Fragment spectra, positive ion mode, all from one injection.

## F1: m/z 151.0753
151.0754=100 <precursor>
128.0192=14
123.0804=30 <C8H11O+>
107.0855=15 <C8H11+>
105.0699=8 <C8H9+>
100.0243=9
95.0855=20 <C7H11+>
89.0597=5
81.0700=6 <C6H9+>
67.0545=8 <C5H7+>
Composition C9H11O2+; not identified further. (p = 0.96). Retention time: 4.2 min.

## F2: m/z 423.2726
387.2530=24 <C24H35O4+>
369.2424=50 <C24H33O3+>
352.2351=13
351.2319=100 <C24H31O2+>
333.2209=15 <C24H29O+>
323.2366=14 <C23H31O+>
211.1482=15 <C16H19+>
169.1011=23 <C13H13+>
107.0855=9 <C8H11+>
81.0700=10 <C6H9+>
Ion C24H39O6+, likely [M+H]+ of C24H38O6; structure open. Likely class: Steroids and steroid derivatives. (p = 0.93). Retention time: 4.3 min.
Chance of each structure for C24H38O6 [M+H]+: CC(CCC(=O)O)C1CCC2C3C(O)CC4CC(O)CCC4(C)C3C(=O)C(O)C12C, p=15% | CC(CCC(=O)O)C1CCC2C3C(=O)C(O)C4CC(O)CCC4(C)C3CC(O)C12C, p=6% | not listed, p=79%

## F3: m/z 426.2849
426.2867=59 <precursor>
355.2632=22
109.1011=10 <C8H13+>
107.0855=11 <C8H11+>
105.0698=14 <C8H9+>
99.0803=11 <C6H11O+>
95.0855=14 <C7H11+>
93.0698=15 <C7H9+>
85.0285=100 <C4H5O2+>
81.0700=13 <C6H9+>
Lipid: CAR 16:3;O2 (C23H39NO6, [M+H]+). Retention time: 4.3 min.

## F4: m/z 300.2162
300.2167=5 <precursor>
133.0859=5
130.0863=100 <C6H12NO2+>
102.0913=39 <C5H12NO+>
89.0597=9
84.0809=45 <C5H10N+>
81.0700=3
Composition C16H30NO4+; not identified further. Likely class: Carboxylic acids and derivatives. (p = 0.98). Retention time: 4.0 min.

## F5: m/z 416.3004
416.3010=100 <precursor>
149.1324=14 <C11H17+>
143.1066=12 <C8H15O2+>
123.1167=13 <C9H15+>
109.1011=11 <C8H13+>
107.0854=12 <C8H11+>
95.0854=10 <C7H11+>
89.0597=18
85.0285=41 <C4H5O2+>
60.0812=20 <C3H10N+>
Lipid: CAR 15:1;O2 (C22H41NO6, [M+H]+). Retention time: 3.7 min.

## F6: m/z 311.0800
311.0799=100 <precursor>
245.1029=19 <C12H13N4O2+>
230.0795=3
218.0229=13 <C6H8N3O4S+>
156.0767=80 <C6H10N3O2+>
156.0113=69 <C6H6NO2S+>
155.0688=5
154.0611=4 <C6H8N3O2+>
108.0443=38 <C6H6NO+>
92.0494=22 <C6H6N+>
Neutral formula C12H14N4O4S ([M+H]+); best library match Sulfadimethoxine, SMILES c1(N)ccc(S(=O)(=O)Nc2cc(OC)nc(OC)n2)cc1. The spectrum does not separate it from Sulfadoxine (COc1ncnc(NS(=O)(=O)c2ccc(N)cc2)c1OC). Compound class: Benzenoids / Benzene and substituted derivatives. Retention time: 3.6 min.

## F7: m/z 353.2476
353.2482=100 <precursor>
335.2370=14 <C24H31O+>
271.1690=12 <C18H23O2+>
235.1483=12 <C18H19+>
211.1482=14 <C16H19+>
197.1324=14 <C15H17+>
159.1169=17 <C12H15+>
157.1012=37 <C12H13+>
145.1012=16 <C11H13+>
81.0700=12 <C6H9+>
Composition C24H33O2+; not identified further. May be an in-source fragment. (p = 0.99). Retention time: 4.0 min.

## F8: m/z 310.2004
310.2014=44 <precursor>
252.1310=6
251.1276=90 <C14H19O4+>
167.1066=73 <C10H15O2+>
149.0961=41 <C10H13O+>
121.1011=15
93.0698=7 <C7H9+>
85.0285=100 <C4H5O2+>
81.0700=5 <C6H9+>
79.0543=5 <C6H7+>
[M+H]+ of CAR 10:3, C17H27NO4 (rule-based lipid annotation). The chain is known only by its carbons and double bonds. Retention time: 4.0 min.

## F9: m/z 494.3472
476.3377=100 <C28H46NO5+>
458.3277=35 <C28H44NO4+>
440.3170=37 <C28H42NO3+>
304.1901=48 <C18H26NO3+>
205.1223=46 <C13H17O2+>
175.1117=87 <C12H15O+>
165.0910=60 <C10H13O2+>
126.0219=35
109.1012=37 <C8H13+>
81.0700=53 <C6H9+>
Tentative composition C28H48NO6+. (p = 0.87). Retention time: 4.3 min.

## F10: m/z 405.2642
387.2530=35 <C24H35O4+>
369.2423=62 <C24H33O3+>
351.2318=100 <C24H31O2+>
333.2208=63 <C24H29O+>
315.2102=32 <C24H27+>
223.1480=24
209.1324=24 <C16H17+>
197.1322=17 <C15H17+>
157.1011=16 <C12H13+>
95.0854=16 <C7H11+>
Ion C24H37O5+, likely [M+H]+ of C24H36O5; structure open. Likely class: Steroids and steroid derivatives. (p = 0.83). Retention time: 3.8 min.
Chance of each structure for C24H36O5 [M+H]+: 12alpha-hydroxy-3,7-diketocholanic acid, CC(CCC(=O)O)C1CCC2C3C(=O)CC4CC(=O)CCC4(C)C3CC(O)C12C, p=15% | 3alpha,12alpha-Dihydroxy-6-oxo-5beta-chol-7-en-24-oic Acid, CC(CCC(=O)O)C1CCC2C3=CC(=O)C4CC(O)CCC4(C)C3CC(O)C21C, p=9% | 6,7-diketolithocholic acid, CC(CCC(=O)O)C1CCC2C3C(=O)C(=O)C4CC(O)CCC4(C)C3CCC12C, p=4% | 3alpha-Hydroxy-1,7-dioxo-5beta-cholan-24-oic Acid, CC(CCC(=O)O)C1CCC2C3C(=O)CC4CC(O)CC(=O)C4(C)C3CCC12C, p=4% | 2beta,3beta-Dihydroxy-6-oxo-5alpha-chol-7-en-24-oic acid, CC(CCC(=O)O)C1CCC2C3=CC(=O)C4CC(O)C(O)CC4(C)C3CCC21C, p=3% | not listed, p=65%

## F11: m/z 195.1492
195.1493=54 <precursor>
153.1387=56 <C9H17N2+>
148.1120=9 <C10H14N+>
136.1121=100 <C9H14N+>
133.0859=8
128.1069=5 <C7H14NO+>
89.0597=38
86.0965=21 <C5H12N+>
84.0809=14 <C5H10N+>
80.0496=9 <C5H6N+>
Composition C11H19N2O+; not identified further. (p = 0.99). Retention time: 3.5 min.

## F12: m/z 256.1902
256.1908=20 <precursor>
238.1801=100 <C14H24NO2+>
221.2012=19
163.0754=19
140.1434=16 <C9H18N+>
95.0855=18 <C7H11+>
89.0598=23
86.0965=53 <C5H12N+>
84.0809=21 <C5H10N+>
69.0702=15 <C5H9+>
Composition C14H26NO3+; not identified further. (p = 0.99). Retention time: 4.2 min.
Chance of each structure for C14H25NO3 [M+H]+: O=C(O)CCCCCCCC(=O)N1CCCCC1 (in silico), p=14% | not listed, p=86%

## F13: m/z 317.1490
317.1463=10 <precursor>
299.1378=31 <C17H19N2O3+>
289.1541=53 <C16H21N2O3+>
271.1438=45 <C16H19N2O2+>
257.1281=45 <C15H17N2O2+>
255.1492=12 <C16H19N2O+>
229.1335=100 <C14H17N2O+>
152.0706=8 <C8H10NO2+>
86.0965=33 <C5H12N+>
81.0700=9 <C6H9+>
Ion C17H21N2O4+, likely [M+H]+ of C17H20N2O4; structure open. (p = 0.85). Retention time: 4.3 min.

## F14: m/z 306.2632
306.2630=100 <precursor>
244.2269=38 <C14H30NO2+>
200.2007=24 <C12H26NO+>
146.1174=4 <C7H16NO2+>
132.1018=4 <C6H14NO2+>
95.0854=4 <C7H11+>
86.0965=7 <C5H12N+>
84.0808=4 <C5H10N+>
81.0700=4 <C6H9+>
70.0654=5 <C4H8N+>
Composition C16H36NO4+; not identified further. (p = 0.99). Retention time: 3.9 min.

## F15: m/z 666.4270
447.3460=5
177.1121=13 <C8H17O4+>
147.1016=28 <C7H15O3+>
133.0859=54
117.0910=5 <C6H13O2+>
103.0753=86 <C5H11O2+>
89.0597=100 <C4H9O2+>
87.0441=17 <C4H7O2+>
73.0651=5 <C4H9O+>
59.0496=79 <C3H7O+>
Ion C29H64NO15+, likely [M+NH4]+ of C29H60O15; structure open. Likely class: Organooxygen compounds. (p = 0.99). Retention time: 3.4 min.
Chance of each structure for C29H60O15 [M+NH4]+: COCCOCCOCCOCCOCCOCCOCCOCCOCCOCCOCCOCCOCCOCCO, p=49% | not listed, p=51%

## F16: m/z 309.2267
168.1020=3
141.1273=4 <C9H17O+>
123.1168=5 <C9H15+>
117.0910=17 <C6H13O2+>
95.0855=3
84.0809=5
81.0700=6 <C6H9+>
67.0546=3
59.0496=100 <C3H7O+>
57.0340=6 <C3H5O+>
Ion C15H33O6+, likely [M+H]+ of C15H32O6; structure open. Likely class: Organooxygen compounds. (p = 0.94). Retention time: 3.4 min.
Chance of each structure for C15H32O6 [M+H]+: PPG (5), CC(O)COC(C)COC(C)COC(C)COC(C)CO, p=28% | CC(O)COCC(C)OC(C)COCC(C)OC(C)CO, p=8% | CC(O)COC(C)COCC(C)OCC(C)OCC(C)O, p=4% | OCCCOCCCOCCCOCCCOCCCO, p=3% | not listed, p=57%

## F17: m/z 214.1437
214.1437=59 <precursor>
172.1331=20 <C9H18NO2+>
168.1383=100 <C10H18NO+>
150.1277=6 <C10H16N+>
126.1277=27 <C8H16N+>
110.0964=9 <C7H12N+>
100.0756=16 <C5H10NO+>
96.0807=5 <C6H10N+>
86.0965=9 <C5H12N+>
69.0701=8 <C5H9+>
Ion C11H20NO3+, likely [M+H]+ of C11H19NO3; structure open. Likely class: Carboxylic acids and derivatives. (p = 0.96). Retention time: 3.8 min.
Chance of each structure for C11H19NO3 [M+H]+: 4-methyl-2-[[(Z)-4-oxopent-2-en-2-yl]amino]pentanoic acid, CC(=O)C=C(C)NC(CC(C)C)C(=O)O, p=30% | CCC(C)C(NC(C)=CC(C)=O)C(=O)O (in silico), p=3% | not listed, p=67%

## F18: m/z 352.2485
352.2500=86 <precursor>
334.2379=6 <C20H32NO3+>
307.2451=9
306.2421=100 <C19H32NO2+>
288.2316=6 <C19H30NO+>
107.0856=4 <C8H11+>
95.0867=5
93.0711=5
81.0711=5
74.0250=8
Ion C20H34NO4+, likely [M+H]+ of C20H33NO4; structure open. (p = 0.77). Retention time: 4.3 min.

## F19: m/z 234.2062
234.2064=100 <precursor>
186.1852=42 <C11H24NO+>
122.0811=7 <C4H12NO3+>
88.0757=6 <C4H10NO+>
84.0808=4 <C5H10N+>
74.0603=8 <C3H8NO+>
69.0702=4 <C5H9+>
58.0655=5 <C3H8N+>
57.0703=4 <C4H9+>
56.0499=5 <C3H6N+>
Composition C12H28NO3+; not identified further. Likely class: Organonitrogen compounds. (p = 0.99). Retention time: 3.8 min.

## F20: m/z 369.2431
351.2319=100 <C24H31O2+>
333.2209=74 <C24H29O+>
315.2103=48 <C24H27+>
250.1711=19 <C19H22+•>
249.1635=15 <C19H21+>
235.1482=18 <C18H19+>
223.1482=36 <C17H19+>
209.1325=21 <C16H17+>
112.1120=25
59.0496=25 <C3H7O+>
Composition C24H33O3+; not identified further. Likely class: Steroids and steroid derivatives. (p = 1.00). Retention time: 3.8 min.

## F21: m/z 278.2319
278.2322=100 <precursor>
230.2114=12 <C13H28NO2+>
186.1852=36 <C11H24NO+>
166.1074=4 <C6H16NO4+>
132.1019=2 <C6H14NO2+>
104.0705=3 <C4H10NO2+>
88.0757=6 <C4H10NO+>
86.0601=4 <C4H8NO+>
74.0603=3 <C3H8NO+>
58.0656=4 <C3H8N+>
Ion C14H32NO4+, likely [M+H]+ of C14H31NO4; structure open. Likely class: Organonitrogen compounds. (p = 0.91). Retention time: 3.9 min.
Chance of each structure for C14H31NO4 [M+H]+: CCCCCCCC[N+]([O-])(CCO)CCOCCO (in silico), p=18% | 3-[2,3-dihydroxypropyl(octyl)amino]propane-1,2-diol, CCCCCCCCN(CC(O)CO)CC(O)CO, p=4% | not listed, p=78%

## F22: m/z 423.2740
387.2527=24 <C24H35O4+>
369.2422=73 <C24H33O3+>
351.2318=100 <C24H31O2+>
333.2209=26 <C24H29O+>
323.2362=25 <C23H31O+>
305.2256=22 <C23H29+>
243.1377=37
211.1481=19 <C16H19+>
159.1168=22 <C12H15+>
145.1011=20 <C11H13+>
Composition C24H39O6+; not identified further. Likely class: Steroids and steroid derivatives. (p = 1.00). Retention time: 3.7 min.

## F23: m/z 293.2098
293.2124=56 <precursor>
275.2000=100 <C18H27O2+>
231.1142=48
143.1066=85 <C8H15O2+>
119.0855=45 <C9H11+>
107.0855=60 <C8H11+>
95.0855=52 <C7H11+>
93.0699=48 <C7H9+>
81.0700=71 <C6H9+>
67.0545=43 <C5H7+>
The ion is best explained as C18H29O3+. Retention time: 4.2 min.

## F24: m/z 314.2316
314.2315=4 <precursor>
255.1126=4
227.1180=4
212.2009=23 <C13H26NO+>
144.1019=100 <C7H14NO2+>
116.1070=41 <C6H14NO+>
98.0964=41 <C6H12N+>
95.0855=4
88.0394=20 <C3H6NO2+>
69.0702=5 <C5H9+>
Composition C17H32NO4+; not identified further. (p = 0.95). Retention time: 4.3 min.

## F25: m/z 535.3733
535.3757=100 <precursor>
517.3654=20 <C30H49N2O5+>
335.2365=13
227.1432=8 <C16H19O+>
147.1128=37 <C6H15N2O2+>
133.0859=14
130.0862=45 <C6H12NO2+>
129.1022=58 <C6H13N2O+>
89.0597=32
84.0809=74 <C5H10N+>
Level 3: related to the [M+H]+ ion of Lys-bMCA, CC(CCC(=O)NC(CCCCN)C(=O)O)C1CCC2C3C(O)C(O)C4CC(O)CCC4(C)C3CCC12C, with -H2 (-2.0157 Da). So [M+H]+ of C30H50N2O6. The scaffold is a hypothesis. Retention time: 4.0 min.

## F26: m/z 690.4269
303.1793=11 <C15H27O6+>
259.1536=18 <C13H23O5+>
216.1313=4
215.1279=100 <C11H19O4+>
177.1125=5 <C8H17O4+>
133.0858=22
125.0961=7 <C8H13O+>
97.1013=6 <C7H13+>
89.0597=39 <C4H9O2+>
87.0442=7 <C4H7O2+>
Ion C31H64NO15+, likely [M+NH4]+ of C31H60O15; structure open. (p = 0.95). Retention time: 4.2 min.
Chance of each structure for C31H60O15 [M+NH4]+: O=C(O)CCCCCCCC(=O)OCCOCCOCCOCCOCCOCCOCCOCCOCCOCCOCCO (in silico), p=20% | not listed, p=80%

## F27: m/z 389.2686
371.2582=66 <C24H35O3+>
353.2475=100 <C24H33O2+>
335.2363=27 <C24H31O+>
317.2258=14 <C24H29+>
225.1635=14 <C17H21+>
211.1481=18 <C16H19+>
197.1323=16 <C15H17+>
159.1168=19 <C12H15+>
157.1012=18 <C12H13+>
145.1011=17 <C11H13+>
Composition C24H37O4+; not identified further. Likely class: Steroids and steroid derivatives. (p = 1.00). Retention time: 4.0 min.

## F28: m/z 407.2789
371.2581=28 <C24H35O3+>
353.2475=100 <C24H33O2+>
335.2364=23 <C24H31O+>
325.2520=21 <C23H33O+>
307.2411=34 <C23H31+>
161.1324=14 <C12H17+>
159.1168=20 <C12H15+>
157.1012=25 <C12H13+>
147.1167=14 <C11H15+>
145.1011=15 <C11H13+>
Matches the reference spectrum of 3-alpha-7-beta-12-keto. Formula C24H38O5, ion [M+H]+, structure CC(CCC(=O)O)C1CCC2C3C(O)CC4CC(O)CCC4(C)C3CC(=O)C12C. Class: Lipids and lipid-like molecules / Steroids and steroid derivatives. Retention time: 3.9 min.

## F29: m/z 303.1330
303.1336=5 <precursor>
285.1227=39 <C16H17N2O3+>
257.1282=32 <C15H17N2O2+>
243.1125=11 <C14H15N2O2+>
238.1802=8
229.1342=5 <C14H17N2O+>
180.1019=100 <C10H14NO2+>
132.1018=5 <C6H14NO2+>
124.0757=25 <C7H10NO+>
86.0965=29 <C5H12N+>
Ion C16H19N2O4+, likely [M+H]+ of C16H18N2O4; structure open. (p = 0.88). Retention time: 3.9 min.

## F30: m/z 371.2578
371.2576=52 <precursor>
353.2476=100 <C24H33O2+>
335.2364=22 <C24H31O+>
225.1637=12 <C17H21+>
211.1481=18 <C16H19+>
197.1324=19 <C15H17+>
159.1168=20 <C12H15+>
157.1012=20 <C12H13+>
145.1011=21 <C11H13+>
95.0871=14
Composition C24H35O3+; not identified further. Likely class: Steroids and steroid derivatives. (p = 1.00). Retention time: 3.9 min.

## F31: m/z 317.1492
299.1382=41 <C17H19N2O3+>
289.1543=62 <C16H21N2O3+>
271.1437=47 <C16H19N2O2+>
257.1283=46 <C15H17N2O2+>
229.1337=100 <C14H17N2O+>
107.0854=14 <C8H11+>
86.0965=23 <C5H12N+>
84.0809=16 <C5H10N+>
81.0699=17 <C6H9+>
70.0654=16 <C4H8N+>
Composition C17H21N2O4+; not identified further. (p = 0.99). Retention time: 3.7 min.

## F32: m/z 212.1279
212.1280=35 <precursor>
166.0864=15 <C9H12NO2+>
138.0912=14 <C8H12NO+>
124.0757=100 <C7H10NO+>
121.1011=6
107.0855=6 <C8H11+>
95.0855=9 <C7H11+>
93.0699=6 <C7H9+>
81.0699=8 <C6H9+>
69.0702=6 <C5H9+>
Composition C11H18NO3+; not identified further. (p = 1.00). Retention time: 3.5 min.

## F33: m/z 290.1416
290.1414=90 <precursor>
244.1364=62 <C12H22NO2S+>
230.1208=100 <C11H20NO2S+>
226.1261=28 <C12H20NOS+>
187.0786=20 <C9H15O2S+>
184.1154=45 <C10H18NS+>
132.0113=36 <C4H6NO2S+>
109.1011=9 <C8H13+>
107.0854=6 <C8H11+>
86.0059=8 <C3H4NS+>
Ion C13H24NO4S+, likely [M+H]+ of C13H23NO4S; structure open. Likely class: Carboxylic acids and derivatives. (p = 0.71). Retention time: 3.4 min.

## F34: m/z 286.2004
286.2008=31 <precursor>
227.1278=19 <C12H19O4+>
143.1066=7 <C8H15O2+>
125.0960=18 <C8H13O+>
85.0284=100 <C4H5O2+>
60.0812=6 <C3H10N+>
Composition C15H28NO4+; not identified further. Likely class: Fatty Acyls. (p = 1.00). Retention time: 3.9 min.

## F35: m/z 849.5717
389.2685=24 <C24H37O4+>
372.2613=9
371.2580=81 <C24H35O3+>
354.2512=11
353.2475=100 <C24H33O2+>
335.2366=18 <C24H31O+>
317.2255=7 <C24H29+>
211.1480=7 <C16H19+>
159.1167=7 <C12H15+>
157.1012=10 <C12H13+>
Composition C48H81O12+; not identified further. Likely class: Steroids and steroid derivatives. (p = 1.00). Retention time: 4.0 min.
Chance of each structure for C24H40O6 [2M+H]+: CC(CCC(=O)O)C1CCC2C3C(O)C(O)C4CC(O)CCC4(C)C3CC(O)C12C, p=30% | 1beta-Hydroxycholic acid, CC(CCC(=O)O)C1CCC2C3C(O)CC4CC(O)CC(O)C4(C)C3CC(O)C12C, p=7% | 2b-Hydroxycholate, CC(CCC(=O)O)C1CCC2C3C(O)CC4CC(O)C(O)CC4(C)C3CC(O)C12C, p=6% | CC(CCC(=O)O)C1CCC2C3C(O)CC4(O)CC(O)CCC4(C)C3CC(O)C12C, p=4% | not listed, p=53%

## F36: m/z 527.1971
191.1066=68 <C12H15O2+>
179.0703=47 <C10H11O3+>
165.0910=89 <C10H13O2+>
121.1011=40
109.1012=100 <C8H13+>
107.0855=53 <C8H11+>
95.0855=64 <C7H11+>
93.0698=43 <C7H9+>
89.0597=64 <C4H9O2+>
81.0700=73 <C6H9+>
Formula only (level 4): ion C21H35O15+; adduct uncertain. Retention time: 4.3 min.

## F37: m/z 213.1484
213.1481=63 <precursor>
189.0435=29
153.1274=63 <C10H17O+>
151.0755=48 <C9H11O2+>
149.1325=30 <C11H17+>
113.0961=100 <C7H13O+>
95.0855=26 <C7H11+>
93.0699=29 <C7H9+>
85.1012=81 <C6H13+>
81.0700=26 <C6H9+>
Composition C12H21O3+; not identified further. (p = 0.99). Retention time: 4.2 min.

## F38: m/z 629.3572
550.4034=6
549.4012=44 <C30H53N4O5+>
532.3939=17
531.3904=100 <C30H51N4O4+>
175.1192=15 <C6H15N4O2+>
158.0927=10 <C6H12N3O2+>
133.0859=13
89.0597=25
81.0700=6 <C6H9+>
70.0654=14 <C4H8N+>
Ion C30H53N4O8S+, likely [M+H]+ of C30H52N4O8S; structure open. Likely class: Steroids and steroid derivatives. (p = 0.96). Retention time: 4.2 min.

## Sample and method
Species: Homo sapiens
MS platform: Q Exactive
Study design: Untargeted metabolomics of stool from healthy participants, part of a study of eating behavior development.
Sample: extract: ethanol-water (9:1); clinical group: healthy; material: stool; method: C18 RP-UHPLC, Q Exactive, positive mode
Study: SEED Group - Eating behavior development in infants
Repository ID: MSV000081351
